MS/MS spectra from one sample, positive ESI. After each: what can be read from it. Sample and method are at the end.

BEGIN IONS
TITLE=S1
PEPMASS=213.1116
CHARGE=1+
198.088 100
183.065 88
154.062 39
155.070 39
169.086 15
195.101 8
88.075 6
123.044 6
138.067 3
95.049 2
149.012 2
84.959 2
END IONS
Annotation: Ion C11H17O4+, likely [M+H]+ of C11H16O4; structure open. Observed at 5.6 min.
Fragment ions: m/z 123.044 C7H7O2+ (loss of C4H10O2); m/z 154.062 C8H10O3+•; m/z 155.070 C8H11O3+ (loss of C3H6O); m/z 169.086 C9H13O3+ (loss of C2H4O); m/z 183.065 C9H11O4+ (loss of C2H6); m/z 195.101 C11H15O3+ (loss of H2O); m/z 198.088 C10H14O4+•
Candidates for C11H16O4 [M+H]+, with the chance of each: 2,3,4,5-tetramethoxytoluene, COc1cc(C)c(OC)c(OC)c1OC (11%); 1-(3,4,5-trimethoxyphenyl)ethanol, COc1cc(C(C)O)cc(OC)c1OC (4%); other (85%)

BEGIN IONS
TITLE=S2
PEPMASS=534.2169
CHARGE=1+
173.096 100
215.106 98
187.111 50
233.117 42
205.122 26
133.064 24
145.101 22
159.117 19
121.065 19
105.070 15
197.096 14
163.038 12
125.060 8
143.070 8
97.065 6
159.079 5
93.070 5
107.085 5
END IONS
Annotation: Ion C23H36NO13+, likely [M+NH4]+ of C23H32O13; structure open. Observed at 5.7 min.
Fragment ions: m/z 93.070 C7H9+; m/z 97.065 C6H9O+; m/z 105.070 C8H9+; m/z 107.085 C8H11+; m/z 121.065 C8H9O+; m/z 125.060 C7H9O2+; m/z 133.064 C9H9O+; m/z 143.070 C7H11O3+; m/z 145.101 C11H13+; m/z 159.079 C11H11O+; m/z 159.117 C12H15+; m/z 163.038 C9H7O3+; m/z 173.096 C12H13O+; m/z 187.111 C13H15O+; m/z 197.096 C14H13O+; m/z 205.122 C13H17O2+; m/z 215.106 C14H15O2+; m/z 233.117 C14H17O3+

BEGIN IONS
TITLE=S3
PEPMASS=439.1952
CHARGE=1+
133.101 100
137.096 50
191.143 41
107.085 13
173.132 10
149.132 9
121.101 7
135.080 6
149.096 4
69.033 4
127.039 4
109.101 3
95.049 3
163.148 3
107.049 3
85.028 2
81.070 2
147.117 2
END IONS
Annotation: The ion is C22H31O9+. Observed at 5.8 min.
Fragment ions: m/z 107.085 C8H11+; m/z 121.101 C9H13+; m/z 133.101 C10H13+; m/z 135.080 C9H11O+; m/z 137.096 C9H13O+; m/z 149.096 C10H13O+; m/z 149.132 C11H17+; m/z 173.132 C13H17+; m/z 191.143 C13H19O+

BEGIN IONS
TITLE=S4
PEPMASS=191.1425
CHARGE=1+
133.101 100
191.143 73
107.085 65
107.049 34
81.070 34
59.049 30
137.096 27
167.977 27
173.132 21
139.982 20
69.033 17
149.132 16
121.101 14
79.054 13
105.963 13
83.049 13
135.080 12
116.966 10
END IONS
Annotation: The ion is C13H19O+. Possibly an in-source product of S3. Observed at 5.8 min.
Fragment ions: m/z 59.049 C3H7O+; m/z 69.033 C4H5O+; m/z 79.054 C6H7+; m/z 81.070 C6H9+; m/z 83.049 C5H7O+; m/z 107.049 C7H7O+ (loss of C6H12); m/z 107.085 C8H11+ (loss of C5H8O); m/z 121.101 C9H13+ (loss of C4H6O); m/z 133.101 C10H13+ (loss of C3H6O); m/z 135.080 C9H11O+ (loss of C4H8); m/z 137.096 C9H13O+ (loss of C4H6); m/z 149.132 C11H17+ (loss of C2H2O); m/z 173.132 C13H17+ (loss of H2O); m/z 191.143 C13H19O+ precursor

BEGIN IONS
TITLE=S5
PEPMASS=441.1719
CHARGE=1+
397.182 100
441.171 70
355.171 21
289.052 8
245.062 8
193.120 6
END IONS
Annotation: Ion C19H30NaO10+, likely [M+Na]+ of C19H30O10; structure open. Observed at 5.9 min.
Fragment ions: m/z 193.120 C10H18NaO2+; m/z 245.062 C8H14NaO7+; m/z 289.052 C9H14NaO9+; m/z 355.171 C16H28NaO7+ (loss of C3H2O3); m/z 397.182 C18H30NaO8+ (loss of CO2); m/z 441.171 C19H30NaO10+ precursor

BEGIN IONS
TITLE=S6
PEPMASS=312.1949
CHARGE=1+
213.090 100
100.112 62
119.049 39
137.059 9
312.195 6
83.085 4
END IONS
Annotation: Ion C20H26NO2+, likely [M+H]+ of C20H25NO2; structure open. Observed at 6.1 min.
Fragment ions: m/z 100.112 C6H14N+; m/z 119.049 C8H7O+; m/z 137.059 C8H9O2+; m/z 213.090 C14H13O2+ (loss of C6H13N); m/z 312.195 C20H26NO2+ precursor

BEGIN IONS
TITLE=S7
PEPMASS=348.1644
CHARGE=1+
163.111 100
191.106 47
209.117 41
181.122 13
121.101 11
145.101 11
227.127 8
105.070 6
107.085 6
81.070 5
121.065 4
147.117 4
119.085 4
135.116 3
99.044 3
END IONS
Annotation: Ion C15H26NO8+, likely [M+NH4]+ of C15H22O8; structure open. Observed at 6.4 min.
Fragment ions: m/z 81.070 C6H9+; m/z 105.070 C8H9+; m/z 107.085 C8H11+; m/z 121.065 C8H9O+; m/z 121.101 C9H13+; m/z 145.101 C11H13+; m/z 147.117 C11H15+; m/z 163.111 C11H15O+; m/z 181.122 C11H17O2+; m/z 191.106 C12H15O2+; m/z 209.117 C12H17O3+; m/z 227.127 C12H19O4+

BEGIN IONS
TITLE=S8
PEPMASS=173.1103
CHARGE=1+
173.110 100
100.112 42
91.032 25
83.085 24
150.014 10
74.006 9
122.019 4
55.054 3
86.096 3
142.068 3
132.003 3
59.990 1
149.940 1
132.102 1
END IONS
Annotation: Ion C8H17N2S+, likely [M+H]+ of C8H16N2S; structure open. Likely class: Thioureas. Observed at 6.6 min.
Fragment ions: m/z 55.054 C4H7+; m/z 74.006 C2H4NS+ (loss of C6H13N); m/z 83.085 C6H11+ (loss of C2H6N2S); m/z 86.096 C5H12N+ (loss of C3H5NS); m/z 91.032 C2H7N2S+ (loss of C6H10); m/z 100.112 C6H14N+ (loss of C2H3NS); m/z 142.068 C7H12NS+ (loss of CH5N); m/z 173.110 C8H17N2S+ precursor
Candidates for C8H16N2S [M+H]+, with the chance of each: 1-cyclohexyl-3-methylthiourea, CNC(=S)NC1CCCCC1 (44%); other (56%)

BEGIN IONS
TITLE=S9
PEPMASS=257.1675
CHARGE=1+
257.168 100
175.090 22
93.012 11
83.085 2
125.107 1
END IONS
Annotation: Ion C13H25N2OS+, likely [M+H]+ of C13H24N2OS; structure open. Observed at 7.0 min.
Fragment ions: m/z 83.085 C6H11+; m/z 175.090 C7H15N2OS+ (loss of C6H10); m/z 257.168 C13H25N2OS+ precursor

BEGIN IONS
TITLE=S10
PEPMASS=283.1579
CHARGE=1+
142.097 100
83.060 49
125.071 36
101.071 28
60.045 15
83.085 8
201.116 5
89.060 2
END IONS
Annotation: C13H23N4OS+ fits the precursor and fragments; [M+H]+ of C13H22N4OS. Structure not assigned. Observed at 7.3 min.
Fragment ions: m/z 60.045 C2H6NO+; m/z 83.060 C4H7N2+; m/z 83.085 C6H11+; m/z 101.071 C4H9N2O+; m/z 125.071 C6H9N2O+; m/z 142.097 C6H12N3O+; m/z 201.116 C8H17N4S+ (loss of C5H6O)

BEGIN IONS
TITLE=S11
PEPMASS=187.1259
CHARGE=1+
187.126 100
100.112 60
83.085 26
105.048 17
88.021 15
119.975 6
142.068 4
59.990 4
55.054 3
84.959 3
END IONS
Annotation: Ion C9H19N2S+, likely [M+H]+ of C9H18N2S; structure open. Observed at 7.6 min.
Fragment ions: m/z 55.054 C4H7+; m/z 59.990 CH2NS+; m/z 83.085 C6H11+; m/z 88.021 C3H6NS+ (loss of C6H13N); m/z 100.112 C6H14N+ (loss of C3H5NS); m/z 105.048 C3H9N2S+ (loss of C6H10); m/z 142.068 C7H12NS+ (loss of C2H7N); m/z 187.126 C9H19N2S+ precursor
Candidates for C9H18N2S [M+H]+, with the chance of each: 1-cyclohexyl-3-ethylthiourea, CCNC(=S)NC1CCCCC1 (15%); other (85%)

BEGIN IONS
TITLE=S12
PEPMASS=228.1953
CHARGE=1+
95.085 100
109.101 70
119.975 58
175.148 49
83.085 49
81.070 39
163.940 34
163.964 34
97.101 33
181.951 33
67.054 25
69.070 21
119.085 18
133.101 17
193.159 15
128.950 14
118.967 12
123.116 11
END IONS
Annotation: The ion is C13H26NO2+. Observed at 8.6 min.
Fragment ions: m/z 67.054 C5H7+; m/z 69.070 C5H9+; m/z 81.070 C6H9+; m/z 83.085 C6H11+; m/z 95.085 C7H11+; m/z 97.101 C7H13+; m/z 109.101 C8H13+; m/z 119.085 C9H11+; m/z 123.116 C9H15+; m/z 133.101 C10H13+ (loss of C3H13NO2); m/z 175.148 C13H19+ (loss of 2 H2O + NH3); m/z 193.159 C13H21O+ (loss of H2O + NH3)

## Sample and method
Sample origin: Nicotiana benthamiana
Mass spectrometer: Q Exactive
Preparation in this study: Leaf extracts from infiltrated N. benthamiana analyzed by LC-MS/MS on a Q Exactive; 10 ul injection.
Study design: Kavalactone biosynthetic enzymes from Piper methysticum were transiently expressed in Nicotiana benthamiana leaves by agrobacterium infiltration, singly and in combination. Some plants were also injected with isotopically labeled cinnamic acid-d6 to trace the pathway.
Genotype: expressing PmOMT4
Treatment: no labeled substrate
Material: leaf
Project: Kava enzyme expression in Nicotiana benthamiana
